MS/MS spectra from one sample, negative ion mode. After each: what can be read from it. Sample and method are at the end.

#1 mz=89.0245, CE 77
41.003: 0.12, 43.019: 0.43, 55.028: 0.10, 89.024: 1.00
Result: Composition C3H5O3-; not identified further. Confidence 1.00. Retention 9.4 min.
Peak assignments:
89.024 = C3H5O3- precursor
43.019 = C2H3O-
41.003 = C2HO-

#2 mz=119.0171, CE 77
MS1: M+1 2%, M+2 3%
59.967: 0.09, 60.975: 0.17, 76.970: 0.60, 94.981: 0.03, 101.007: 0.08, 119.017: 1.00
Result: Tentative composition C4H7O2S-. Confidence 0.51. Retention 9.4 min.
Peak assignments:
119.017 = C4H7O2S- precursor
101.007 = C4H5OS-
76.970 = CHO2S-
60.975 = CHOS-

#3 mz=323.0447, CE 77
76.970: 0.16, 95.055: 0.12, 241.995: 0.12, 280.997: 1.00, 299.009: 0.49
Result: Unassigned. Retention 9.4 min.

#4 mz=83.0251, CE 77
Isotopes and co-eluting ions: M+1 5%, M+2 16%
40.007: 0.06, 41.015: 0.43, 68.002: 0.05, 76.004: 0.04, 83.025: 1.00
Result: C3H3N2O-; most likely C3H4N2O as [M-H]-. No structure assigned. Confidence 0.99. Retention 9.5 min.
Peak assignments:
83.025 = C3H3N2O- precursor
68.002 = C2N2O-•
Candidates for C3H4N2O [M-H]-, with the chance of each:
N-cyanoacetamide, CC(=O)NC#N: 0.43
not listed: 0.57

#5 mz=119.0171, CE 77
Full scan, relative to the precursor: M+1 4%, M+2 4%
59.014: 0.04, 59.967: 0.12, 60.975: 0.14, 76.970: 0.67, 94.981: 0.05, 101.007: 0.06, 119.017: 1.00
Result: Tentative composition C4H7O2S-. Confidence 0.51. Retention 9.5 min.
Peak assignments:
119.017 = C4H7O2S- precursor
101.007 = C4H5OS-
76.970 = CHO2S-
60.975 = CHOS-
59.014 = C2H3O2-

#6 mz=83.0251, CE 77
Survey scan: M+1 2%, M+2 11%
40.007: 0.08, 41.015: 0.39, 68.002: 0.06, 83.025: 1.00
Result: C3H3N2O-; most likely C3H4N2O as [M-H]-. No structure assigned. Confidence 0.99. Retention 9.5 min.
Peak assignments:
83.025 = C3H3N2O- precursor
68.002 = C2N2O-•
Candidates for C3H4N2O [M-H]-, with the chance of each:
N-cyanoacetamide, CC(=O)NC#N: 0.43
not listed: 0.57

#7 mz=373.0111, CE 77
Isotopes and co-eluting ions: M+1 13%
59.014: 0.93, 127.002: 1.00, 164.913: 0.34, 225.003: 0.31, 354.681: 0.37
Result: No annotation. Retention 9.6 min.

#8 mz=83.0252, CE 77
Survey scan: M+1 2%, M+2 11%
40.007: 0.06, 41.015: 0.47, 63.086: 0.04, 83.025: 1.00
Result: Composition C3H3N2O-; not identified further. Confidence 1.00. Retention 9.6 min.
Candidates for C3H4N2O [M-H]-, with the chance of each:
1,3-Dihydroimidazol-2-one, O=c1[nH]cc[nH]1: 0.10
Cyanoacetamide, N#CCC(N)=O: 0.07
4H-1,3-oxazol-5-imine, N=C1CN=CO1: 0.06
not listed: 0.77

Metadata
Source: Escherichia coli
Mass spectrometer: Thermo Orbitrap Exploris 240
Run details: time: 2 h; strain: clinical isolate; material: bacterial cell pellet; treatment: untreated growth control; sample source: E coli bacteria medium supernatant; timepoint: 2h
Data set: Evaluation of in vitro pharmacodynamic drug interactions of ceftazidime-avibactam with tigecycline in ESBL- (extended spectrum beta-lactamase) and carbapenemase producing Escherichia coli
